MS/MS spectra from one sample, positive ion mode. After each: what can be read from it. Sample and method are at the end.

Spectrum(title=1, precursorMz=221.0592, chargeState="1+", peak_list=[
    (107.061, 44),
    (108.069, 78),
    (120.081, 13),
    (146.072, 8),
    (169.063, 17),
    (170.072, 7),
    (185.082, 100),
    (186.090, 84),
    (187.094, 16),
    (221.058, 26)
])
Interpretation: Ion C10H10ClN4+, likely [M+H]+ of C10H9ClN4; structure open. Confidence 0.91. Retention time: 40 s.
Chance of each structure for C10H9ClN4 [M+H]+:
4-N-(6-chloropyridazin-3-yl)benzene-1,4-diamine, Nc1ccc(Nc2ccc(Cl)nn2)cc1: 28%
4-N-(5-chloropyrimidin-2-yl)benzene-1,4-diamine, Nc1ccc(Nc2ncc(Cl)cn2)cc1: 4%
Nc1ccc(Nc2nccc(Cl)n2)cc1 (in silico): 3%
other: 65%

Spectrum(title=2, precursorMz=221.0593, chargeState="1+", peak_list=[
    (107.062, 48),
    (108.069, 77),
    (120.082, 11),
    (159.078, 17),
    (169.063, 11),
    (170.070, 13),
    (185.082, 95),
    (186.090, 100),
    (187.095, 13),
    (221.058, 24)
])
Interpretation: Main product ions: 185.082 C10H9N4+, 120.082 C8H10N+. Ion C10H10ClN4+, likely [M+H]+ of C10H9ClN4; structure open. Confidence 0.92. Retention time: 42 s.
Chance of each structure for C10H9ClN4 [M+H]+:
4-N-(6-chloropyridazin-3-yl)benzene-1,4-diamine, Nc1ccc(Nc2ccc(Cl)nn2)cc1: 28%
4-N-(5-chloropyrimidin-2-yl)benzene-1,4-diamine, Nc1ccc(Nc2ncc(Cl)cn2)cc1: 4%
Nc1ccc(Nc2nccc(Cl)n2)cc1 (in silico): 3%
other: 65%

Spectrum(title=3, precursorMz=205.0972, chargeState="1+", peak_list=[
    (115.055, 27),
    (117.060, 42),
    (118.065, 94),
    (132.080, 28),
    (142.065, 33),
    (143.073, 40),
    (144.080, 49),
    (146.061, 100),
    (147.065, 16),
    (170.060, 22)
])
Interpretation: Fragment formulas: 146.061 C9H8NO+, 118.065 C8H8N+. Level 3: C11H12N2O2 | [M+H]+ | Tryptophan or isomer | NC(Cc1c[nH]c2ccccc12)C(=O)O. Retention time: 68 s.

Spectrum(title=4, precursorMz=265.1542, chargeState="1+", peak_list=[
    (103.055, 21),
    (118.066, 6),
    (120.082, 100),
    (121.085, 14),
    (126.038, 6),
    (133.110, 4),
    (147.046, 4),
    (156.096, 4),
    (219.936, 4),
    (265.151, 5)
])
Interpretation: Ion C14H21N2O3+, likely [M+H]+ of C14H20N2O3; structure open. Confidence 0.97. Retention time: 92 s.
Chance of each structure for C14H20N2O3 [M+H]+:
Phenylalanylvaline, CC(C)C(NC(=O)C(N)Cc1ccccc1)C(=O)O: 22%
2-[[(2S)-2-amino-3-phenylpropanoyl]amino]pentanoic acid, CCCC(NC(=O)C(N)Cc1ccccc1)C(=O)O (in silico): 3%
other: 75%

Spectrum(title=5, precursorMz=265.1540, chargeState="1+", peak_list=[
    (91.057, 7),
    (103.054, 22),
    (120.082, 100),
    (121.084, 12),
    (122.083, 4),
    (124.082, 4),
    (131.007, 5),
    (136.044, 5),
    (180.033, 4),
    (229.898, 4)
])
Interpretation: Fragments: 120.082 C8H10N+, 103.054 C8H7+. Ion C14H21N2O3+, likely [M+H]+ of C14H20N2O3; structure open. Confidence 0.98. Retention time: 102 s.

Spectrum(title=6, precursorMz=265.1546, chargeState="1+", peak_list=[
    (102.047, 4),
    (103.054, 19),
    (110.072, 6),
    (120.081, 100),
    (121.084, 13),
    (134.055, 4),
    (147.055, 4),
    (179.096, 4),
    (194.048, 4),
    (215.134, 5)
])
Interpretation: Peaks explained: 120.081 C8H10N+, 103.054 C8H7+. Ion C14H21N2O3+, likely [M+H]+ of C14H20N2O3; structure open. Likely class: Carboxylic acids and derivatives. Confidence 0.98. Retention time: 105 s.
Chance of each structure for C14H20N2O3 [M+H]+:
2-(butylcarbamoylamino)-3-phenylpropanoic acid, CCCCNC(=O)NC(Cc1ccccc1)C(=O)O: 19%
other: 81%

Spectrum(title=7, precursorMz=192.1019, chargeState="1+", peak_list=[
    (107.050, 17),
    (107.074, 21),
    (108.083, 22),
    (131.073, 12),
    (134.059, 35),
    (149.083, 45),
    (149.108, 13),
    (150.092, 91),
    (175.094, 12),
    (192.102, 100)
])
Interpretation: Fragment formulas: 150.092 C9H12NO+, 134.059 C8H8NO+. Ion formula C11H14NO2+; adduct and structure open. Confidence 0.99. Retention time: 151 s.

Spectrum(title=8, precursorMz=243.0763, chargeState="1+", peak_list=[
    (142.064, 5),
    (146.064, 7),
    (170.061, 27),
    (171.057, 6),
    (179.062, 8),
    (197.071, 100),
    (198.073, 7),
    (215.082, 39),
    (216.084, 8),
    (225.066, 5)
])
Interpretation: Ion C13H11N2O3+, likely [M+H]+ of C13H10N2O3; structure open. Confidence 0.95. Retention time: 156 s.
Chance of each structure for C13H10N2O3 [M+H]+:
Cc1nc(C(=O)O)cc2c1[nH]c1ccc(O)cc12 (in silico): 8%
5-(6-hydroxy-1H-indol-3-yl)-1H-pyrrole-2-carboxylic acid, O=C(O)c1ccc(-c2c[nH]c3cc(O)ccc23)[nH]1: 4%
Cc1nc(C(=O)O)cc2c1[nH]c1cc(O)ccc12 (in silico): 3%
5-(4-hydroxy-1H-indol-3-yl)-1H-pyrrole-2-carboxylic acid, O=C(O)c1ccc(-c2c[nH]c3cccc(O)c23)[nH]1: 3%
other: 82%

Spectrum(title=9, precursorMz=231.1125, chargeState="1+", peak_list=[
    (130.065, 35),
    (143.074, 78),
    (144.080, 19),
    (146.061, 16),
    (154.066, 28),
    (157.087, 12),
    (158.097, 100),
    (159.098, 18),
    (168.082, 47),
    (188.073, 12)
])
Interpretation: Formula C13H14N2O2, ion [M+H]+. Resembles Tetrahydroharman-3-carboxylic acid (CC1NC(C(=O)O)Cc2c1[nH]c1ccccc21) but not peak for peak; possibly an isomer. Retention time: 163 s.

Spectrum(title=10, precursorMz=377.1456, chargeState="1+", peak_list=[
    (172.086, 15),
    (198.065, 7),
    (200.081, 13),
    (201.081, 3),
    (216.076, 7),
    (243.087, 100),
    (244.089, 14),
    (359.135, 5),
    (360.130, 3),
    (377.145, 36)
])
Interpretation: Riboflavin, Cc1cc2nc3c(=O)[nH]c(=O)nc-3n(CC(O)C(O)C(O)CO)c2cc1C; C17H20N4O6, [M+H]+. No standard was run. Confidence 0.93. Retention time: 195 s.
Chance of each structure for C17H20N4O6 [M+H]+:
Riboflavin, Cc1cc2nc3c(=O)[nH]c(=O)nc-3n(CC(O)C(O)C(O)CO)c2cc1C: 93%
other: 7%

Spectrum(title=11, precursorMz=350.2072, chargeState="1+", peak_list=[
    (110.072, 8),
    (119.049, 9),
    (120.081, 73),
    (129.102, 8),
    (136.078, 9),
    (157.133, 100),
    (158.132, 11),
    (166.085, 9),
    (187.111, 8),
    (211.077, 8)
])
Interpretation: Fragment formulas: 157.133 C8H17N2O+, 120.081 C8H10N+, 119.049 C8H7O+. Ion C18H28N3O4+, likely [M+H]+ of C18H27N3O4; structure open. Confidence 0.93. Retention time: 230 s.
Chance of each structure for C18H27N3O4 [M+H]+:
Leu-Ala-Phe, CC(C)CC(N)C(=O)NC(C)C(=O)NC(Cc1ccccc1)C(=O)O: 11%
Ala-Leu-Phe, CC(C)CC(NC(=O)C(C)N)C(=O)NC(Cc1ccccc1)C(=O)O: 6%
Ala-Ile-Phe, CCC(C)C(NC(=O)C(C)N)C(=O)NC(Cc1ccccc1)C(=O)O: 3%
other: 80%

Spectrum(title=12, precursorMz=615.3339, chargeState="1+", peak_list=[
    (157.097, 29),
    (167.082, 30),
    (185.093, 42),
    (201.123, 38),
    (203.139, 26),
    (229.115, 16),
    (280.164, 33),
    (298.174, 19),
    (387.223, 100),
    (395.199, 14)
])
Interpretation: Ion C27H47N6O10+, likely [M+H]+ of C27H46N6O10; structure open. Confidence 0.94. Retention time: 241 s.

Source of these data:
Sample origin: Homo sapiens
Acquired on: maXis
Study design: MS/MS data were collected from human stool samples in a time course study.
Material: stool
Method: maXis instrument, MS/MS
Study: Human Stool Study from Human Stool
